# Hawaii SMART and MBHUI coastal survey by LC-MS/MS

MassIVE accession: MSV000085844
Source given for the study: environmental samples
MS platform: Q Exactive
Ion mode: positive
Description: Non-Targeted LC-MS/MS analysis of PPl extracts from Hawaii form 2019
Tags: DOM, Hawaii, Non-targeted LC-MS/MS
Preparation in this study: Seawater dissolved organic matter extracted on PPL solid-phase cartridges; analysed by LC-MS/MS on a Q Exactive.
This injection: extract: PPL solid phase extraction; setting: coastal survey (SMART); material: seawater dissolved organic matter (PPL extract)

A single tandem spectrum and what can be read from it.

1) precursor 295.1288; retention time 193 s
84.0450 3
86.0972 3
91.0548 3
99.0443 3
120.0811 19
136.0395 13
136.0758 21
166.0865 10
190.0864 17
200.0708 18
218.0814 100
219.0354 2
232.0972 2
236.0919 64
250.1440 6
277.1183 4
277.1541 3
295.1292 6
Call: Ion C14H19N2O5+, likely [M+H]+ of C14H18N2O5; structure open.
Peak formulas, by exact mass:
  120.0811: C8H10N+
  136.0395: C7H6NO2+
  136.0758: C8H10NO+
  166.0865: C9H12NO2+
  190.0864: C11H12NO2+
  200.0708: C12H10NO2+ (loss of C2H9NO3)
  218.0814: C12H12NO3+ (loss of C2H7NO2)
  236.0919: C12H14NO4+ (loss of C2H5NO)
  295.1292: C14H19N2O5+ precursor
